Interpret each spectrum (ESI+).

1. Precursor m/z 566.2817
strong (>30%): 155.0704 [C8H11O3+]
medium (5-30%): 87.0442 [C4H7O2+] 101.0599 [C5H9O2+] 119.0704 [C5H11O3+] 173.0811 [C8H13O4+] 205.1071 [C9H17O5+] 241.1071 [C12H17O5+] 259.1177 [C12H19O6+] 291.1437 [C13H23O7+] 345.1546 [C16H25O8+] 377.1816 [C17H29O9+ loss of C8H15NO4]
weak (<5%): 83.0493 [C5H7O+] 135.0801 187.0968 [C9H15O4+] 191.0915
Result: Likely formula C25H40O13 ([M+NH4]+, ion C25H44NO13+). Likely class: Carboxylic acids and derivatives. (p = 0.98). It comes off at 9.3 min.
Possible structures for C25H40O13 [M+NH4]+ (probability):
COC(=O)CC(C)OC(=O)CC(C)OC(=O)CC(C)OC(=O)CC(C)OC(=O)CC(C)OC(=O)CC(C)O (in silico), p=16%
something else, p=84%

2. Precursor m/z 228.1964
strong (>30%): 81.0700 [C6H9+ loss of C7H17NO2] 83.0856 [C6H11+ loss of C7H15NO2] 95.0855 [C7H11+ loss of C6H15NO2] 109.1012 [C8H13+ loss of C5H13NO2] 175.1481 [C13H19+ loss of 2 H2O + NH3]
medium (5-30%): 93.0699 [C7H9+ loss of C6H17NO2] 97.0648 [C6H9O+ loss of C7H17NO] 97.1011 [C7H13+ loss of C6H13NO2] 111.0804 [C7H11O+ loss of C6H15NO] 119.0855 [C9H11+ loss of C4H15NO2] 123.1167 [C9H15+ loss of C4H11NO2] 133.1011 [C10H13+ loss of C3H13NO2] 137.0961 147.1168 [C11H15+ loss of C2H11NO2] 151.1481 [C11H19+ loss of C2H7NO2] 193.1586 [C13H21O+ loss of H2O + NH3] 211.1692 [C13H23O2+ loss of NH3] 228.1958 [C13H26NO2+ precursor]
Result: The ion is C13H26NO2+. (p = 1.00). It comes off at 9.4 min.

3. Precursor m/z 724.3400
strong (>30%): 155.0704 [C8H11O3+]
medium (5-30%): 87.0442 [C4H7O2+] 173.0810 [C8H13O4+] 241.1073 [C12H17O5+] 259.1180 [C12H19O6+] 345.1547 [C16H25O8+]
weak (<5%): 83.0494 [C5H7O+] 127.0755 [C7H11O2+] 191.0915 [C8H15O5+] 277.1285 431.1916
Result: Likely formula C32H50O17 ([M+NH4]+, ion C32H54NO17+). Likely class: Carboxylic acids and derivatives. (p = 1.00). It comes off at 9.4 min.
Possible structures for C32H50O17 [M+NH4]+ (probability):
CC(O)CC(=O)OC(C)CC(=O)OC(C)CC(=O)OC(C)CC(=O)OC(C)CC(=O)OC(C)CC(=O)OC(C)CC(=O)OC(C)CC(=O)O (in silico), p=24%
something else, p=76%

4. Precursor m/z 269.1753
strong (>30%): 95.0856 [C7H11+ loss of C8H14O4] 107.0856 [C8H11+ loss of C7H14O4] 109.1012 [C8H13+ loss of C7H12O4] 121.1012 [C9H13+ loss of C6H12O4] 123.1168 [C9H15+ loss of C6H10O4] 153.0911 [C9H13O2+ loss of C6H12O2] 163.1482 [C12H19+ loss of C3H6O4] 165.1639 [C12H21+ loss of C3H4O4] 209.1535 [C13H21O2+ loss of C2H4O2] 219.1383 [C14H19O2+ loss of CH6O2] 251.1642 [C15H23O3+ loss of H2O] 269.1754 [C15H25O4+ precursor]
medium (5-30%): 135.1168 [C10H15+ loss of C5H10O4] 137.0961 [C9H13O+ loss of C6H12O3] 139.0755 [C8H11O2+ loss of C7H14O2] 151.1482 [C11H19+ loss of C4H6O4] 181.0861 [C10H13O3+ loss of C5H12O] 233.1537 [C15H21O2+ loss of 2 H2O]
Result: The ion is C15H25O4+. (p = 1.00). It comes off at 9.4 min.

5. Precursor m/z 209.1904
strong (>30%): 95.0856 [C7H11+ loss of C7H14O] 125.0962 [C8H13O+ loss of C6H12] 135.1169 [C10H15+ loss of C4H10O] 153.1275 [C10H17O+ loss of C4H8] 209.1901 [C14H25O+ precursor]
medium (5-30%): 81.0701 [C6H9+ loss of C8H16O] 83.0857 [C6H11+ loss of C8H14O] 85.1013 [C6H13+ loss of C8H12O] 93.0700 [C7H9+ loss of C7H16O] 97.0649 [C6H9O+ loss of C8H16] 107.0856 [C8H11+ loss of C6H14O] 109.1013 [C8H13+ loss of C6H12O] 111.0805 [C7H11O+ loss of C7H14] 121.1013 [C9H13+ loss of C5H12O] 139.1119 [C9H15O+ loss of C5H10] 151.1483 [C11H19+ loss of C3H6O] 167.1432 [C11H19O+ loss of C3H6] 191.1795 [C14H23+ loss of H2O]
Result: The ion is C14H25O+. (p = 1.00). It comes off at 9.4 min.
Possible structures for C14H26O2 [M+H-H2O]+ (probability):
2,4,7,9-Tetramethyl-5-decyne-4,7-diol, CC(C)CC(C)(O)C#CC(C)(O)CC(C)C, p=30%
something else, p=70%

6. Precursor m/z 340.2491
strong (>30%): 95.0856 [C7H11+] 287.2008 [C19H27O2+ loss of 2 H2O + NH3] 305.2114 [C19H29O3+ loss of H2O + NH3]
medium (5-30%): 93.0700 [C7H9+] 107.0857 [C8H11+] 109.1013 [C8H13+] 113.0962 [C7H13O+] 119.0857 [C9H11+] 121.1013 [C9H13+] 133.1013 [C10H13+] 135.0806 [C9H11O+] 135.1169 [C10H15+] 161.0963 [C11H13O+ loss of C8H21NO3] 181.1225 [C11H17O2+ loss of C8H17NO2] 193.1224 [C12H17O2+ loss of C7H17NO2] 209.1174 [C12H17O3+ loss of C7H17NO] 229.1590 [C16H21O+ loss of C3H13NO3] 269.1902 [C19H25O+ loss of H9NO3]
Result: The ion is C19H34NO4+. (p = 1.00). It comes off at 9.4 min.

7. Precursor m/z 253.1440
strong (>30%): 235.1332 [C14H19O3+ loss of H2O]
medium (5-30%): 95.0857 [C7H11+ loss of C7H10O4] 105.0337 [C7H5O+ loss of C7H16O3] 107.0857 [C8H11+ loss of C6H10O4] 109.1013 [C8H13+ loss of C6H8O4] 119.0857 [C9H11+ loss of C5H10O4] 121.1013 [C9H13+ loss of C5H8O4] 123.0806 [C8H11O+ loss of C6H10O3] 133.1012 [C10H13+ loss of C4H8O4] 137.0962 [C9H13O+ loss of C5H8O3] 149.0963 [C10H13O+ loss of C4H8O3] 153.0912 [C9H13O2+ loss of C5H8O2] 161.1327 [C12H17+ loss of C2H4O4] 163.0755 [C10H11O2+ loss of C4H10O2] 189.1638 193.1589 235.1682 253.1420 [C14H21O4+ precursor]
Result: Likely formula C14H20O4 ([M+H]+, ion C14H21O4+). (p = 0.74). It comes off at 9.4 min.

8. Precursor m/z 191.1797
strong (>30%): 107.0856 [C8H11+ loss of C6H12] 121.1013 [C9H13+ loss of C5H10] 135.1169 [C10H15+ loss of C4H8]
medium (5-30%): 83.0857 [C6H11+ loss of C8H12] 91.0543 [C7H7+ loss of C7H16] 93.0700 [C7H9+ loss of C7H14] 95.0856 [C7H11+ loss of C7H12] 105.0700 [C8H9+ loss of C6H14] 109.1013 [C8H13+ loss of C6H10] 119.0857 [C9H11+ loss of C5H12] 133.1013 [C10H13+ loss of C4H10] 145.1013 149.1326 [C11H17+ loss of C3H6] 173.0963 191.1795 [C14H23+ precursor]
weak (<5%): 109.0649 131.0855 173.1322
Result: The ion is C14H23+. (p = 1.00). It comes off at 9.4 min.

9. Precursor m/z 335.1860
strong (>30%): 85.0650 [C5H9O+] 93.0700 [C7H9+] 105.0701 [C8H9+] 119.0857 [C9H11+] 131.0857 [C10H11+] 133.1013 [C10H13+] 143.0857 [C11H11+ loss of C8H16O5] 145.1014 [C11H13+ loss of C8H14O5] 157.1014 [C12H13+ loss of C7H14O5] 171.1170 [C13H15+ loss of C6H12O5] 177.0913 [C11H13O2+ loss of C8H14O3] 197.1327 [C15H17+ loss of C4H10O5] 199.1485 [C15H19+ loss of C4H8O5] 215.1434 [C15H19O+ loss of C4H8O4] 243.1382 [C16H19O2+ loss of C3H8O3] 261.1489 [C16H21O3+ loss of C3H6O2] 275.1645 [C17H23O3+ loss of C2H4O2]
medium (5-30%): 107.0857 [C8H11+]
Result: The ion is C19H27O5+. (p = 1.00). It comes off at 9.5 min.

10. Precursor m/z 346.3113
strong (>30%): 346.3106 [C23H40NO+ precursor]
medium (5-30%): 264.2323 [C17H30NO+ loss of C6H10] 328.3001 [C23H38N+ loss of H2O]
weak (<5%): 81.0701 [C6H9+] 84.0809 [C5H10N+] 91.0543 [C7H7+] 93.0699 [C7H9+] 95.0856 [C7H11+] 96.0808 [C6H10N+] 107.0855 [C8H11+] 108.0808 [C7H10N+] 122.0965 [C8H12N+] 124.1121 [C8H14N+] 166.1590 [C11H20N+ loss of C12H20O] 178.1590 [C12H20N+ loss of C11H20O] 180.1747 [C12H22N+ loss of C11H18O] 204.1748 [C14H22N+ loss of C9H18O] 246.2218 [C17H28N+ loss of C6H12O]
Result: The ion is C23H40NO+. (p = 1.00). It comes off at 9.5 min.

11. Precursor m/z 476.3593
strong (>30%): 75.0444 [C3H7O2+] 115.0755 [C6H11O2+] 117.0911 [C6H13O2+] 133.0861 191.1279 [C9H19O4+] 210.1855 [C13H24NO+] 228.1961 [C13H26NO2+] 267.1806 [C12H27O6+]
medium (5-30%): 95.0856 [C7H11+] 97.0650 [C6H9O+] 99.0806 [C6H11O+] 109.1013 [C8H13+] 113.0598 [C6H9O2+] 173.1175 [C9H17O3+] 175.1330 [C9H19O3+] 175.1485 [C13H19+] 193.1588 [C13H21O+] 249.1697 [C12H25O5+]
Result: The ion is C25H50NO7+. (p = 0.95). It comes off at 9.5 min.

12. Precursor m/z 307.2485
strong (>30%): 89.0598 [C4H9O2+] 133.0860 [C6H13O3+ loss of C10H22O2] 195.1228 [C8H19O5+ loss of C8H16]
medium (5-30%): 107.0704 [C4H11O3+] 151.0967 [C6H15O4+ loss of C10H20O] 177.1125 [C8H17O4+ loss of C8H18O]
weak (<5%): 95.0858 159.1170 219.1385 261.1847 289.1801
Result: Likely formula C16H34O5 ([M+H]+, ion C16H35O5+). Likely class: Organooxygen compounds. (p = 0.99). It comes off at 9.6 min.
Possible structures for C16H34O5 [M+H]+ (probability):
CCCCCCCCOCCOCCOCCOCCO, p=28%
something else, p=72%

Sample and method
Source given for the study: environmental samples
Mass spectrometer: Q Exactive
Preparation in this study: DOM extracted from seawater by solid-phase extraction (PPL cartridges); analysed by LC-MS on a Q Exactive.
Run details: material: coral reef seawater dissolved organic matter; extract: solid-phase extraction (PPL); setting: coral reef; method: Q Exactive LC-MS
Project: DOM - Curacao Coral Reef
Keywords: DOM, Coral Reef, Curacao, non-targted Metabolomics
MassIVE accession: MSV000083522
